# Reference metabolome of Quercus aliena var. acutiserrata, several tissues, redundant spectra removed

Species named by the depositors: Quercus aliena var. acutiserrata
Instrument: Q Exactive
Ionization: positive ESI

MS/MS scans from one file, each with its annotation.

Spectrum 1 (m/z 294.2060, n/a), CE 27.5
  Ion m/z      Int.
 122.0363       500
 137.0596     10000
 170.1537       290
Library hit: Nordihydrocapsaicin; C17H27NO3; [M+H]+; COc1cc(CNC(=O)CCCCCC(C)C)ccc1O. The spectrum does not separate it from Nonivamide (CCCCCCCCC(=O)NCc1ccc(O)c(OC)c1).
Assigned peaks: m/z 170.1537 C10H20NO+; m/z 137.0596 C8H9O2+

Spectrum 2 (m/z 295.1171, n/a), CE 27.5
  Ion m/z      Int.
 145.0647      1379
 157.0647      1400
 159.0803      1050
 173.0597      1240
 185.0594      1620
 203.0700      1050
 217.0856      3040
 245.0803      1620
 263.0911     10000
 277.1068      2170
C15H19O6+; most likely C15H18O6 as [M+H]+. No structure assigned.
Chance of each structure for C15H18O6 [M+H]+: COC(=O)c1c(O)c2c(c(C)c1OC)C(C)C(C)OC2=O (7%); COC(=O)c1ccc2c(c1C(=O)OC)C(OC)OC(C)C2 (4%); not listed (89%)
Assigned peaks: m/z 277.1068 C15H17O5+; m/z 263.0911 C14H15O5+; m/z 245.0803 C14H13O4+; m/z 217.0856 C13H13O3+; m/z 203.0700 C12H11O3+; m/z 185.0594 C12H9O2+; m/z 173.0597 C11H9O2+; m/z 159.0803 C11H11O+; m/z 157.0647 C11H9O+; m/z 145.0647 C10H9O+

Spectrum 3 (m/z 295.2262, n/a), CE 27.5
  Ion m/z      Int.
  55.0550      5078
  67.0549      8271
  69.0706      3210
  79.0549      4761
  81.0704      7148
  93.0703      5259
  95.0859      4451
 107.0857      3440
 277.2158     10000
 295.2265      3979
The ion is C18H31O3+.
Assigned peaks: m/z 295.2265 C18H31O3+ (precursor); m/z 277.2158 C18H29O2+; m/z 107.0857 C8H11+; m/z 95.0859 C7H11+; m/z 93.0703 C7H9+; m/z 81.0704 C6H9+; m/z 79.0549 C6H7+; m/z 69.0706 C5H9+; m/z 67.0549 C5H7+; m/z 55.0550 C4H7+

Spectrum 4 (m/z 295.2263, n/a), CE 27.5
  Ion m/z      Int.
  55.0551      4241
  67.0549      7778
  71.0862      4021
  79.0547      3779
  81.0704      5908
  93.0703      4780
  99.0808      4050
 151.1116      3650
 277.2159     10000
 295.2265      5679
The ion is C18H31O3+.
Assigned peaks: m/z 295.2265 C18H31O3+ (precursor); m/z 277.2159 C18H29O2+; m/z 151.1116 C10H15O+; m/z 99.0808 C6H11O+; m/z 93.0703 C7H9+; m/z 81.0704 C6H9+; m/z 79.0547 C6H7+; m/z 71.0862 C5H11+; m/z 67.0549 C5H7+; m/z 55.0551 C4H7+

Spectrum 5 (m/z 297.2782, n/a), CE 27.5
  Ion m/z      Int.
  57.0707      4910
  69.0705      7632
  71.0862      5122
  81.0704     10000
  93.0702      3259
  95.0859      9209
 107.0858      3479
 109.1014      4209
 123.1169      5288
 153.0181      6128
The ion is C19H37O2+.
Assigned peaks: m/z 123.1169 C9H15+; m/z 109.1014 C8H13+; m/z 107.0858 C8H11+; m/z 95.0859 C7H11+; m/z 93.0702 C7H9+; m/z 81.0704 C6H9+; m/z 71.0862 C5H11+; m/z 69.0705 C5H9+; m/z 57.0707 C4H9+

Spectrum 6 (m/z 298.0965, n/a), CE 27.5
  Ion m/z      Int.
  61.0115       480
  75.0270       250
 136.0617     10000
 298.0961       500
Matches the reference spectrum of 5'-methylthioadenosine. Formula C11H15N5O3S, ion [M+H]+, structure n1cn(C2OC(CSC)C(O)C2O)c2ncnc(N)c12.
Assigned peaks: m/z 298.0961 C11H16N5O3S+ (precursor); m/z 136.0617 C5H6N5+ protonated adenine; m/z 75.0270 C3H7S+; m/z 61.0115 C2H5S+

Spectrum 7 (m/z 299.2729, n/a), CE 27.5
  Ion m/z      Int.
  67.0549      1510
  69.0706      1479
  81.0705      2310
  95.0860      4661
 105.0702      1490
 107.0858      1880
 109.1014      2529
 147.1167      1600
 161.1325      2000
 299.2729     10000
The ion is C22H35+.
Assigned peaks: m/z 299.2729 C22H35+ (precursor); m/z 161.1325 C12H17+; m/z 147.1167 C11H15+; m/z 109.1014 C8H13+; m/z 107.0858 C8H11+; m/z 105.0702 C8H9+; m/z 95.0860 C7H11+; m/z 81.0705 C6H9+; m/z 69.0706 C5H9+; m/z 67.0549 C5H7+

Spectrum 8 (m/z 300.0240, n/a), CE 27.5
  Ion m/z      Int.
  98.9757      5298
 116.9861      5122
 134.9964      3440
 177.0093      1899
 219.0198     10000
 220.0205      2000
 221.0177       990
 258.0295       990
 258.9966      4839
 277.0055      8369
No annotation.
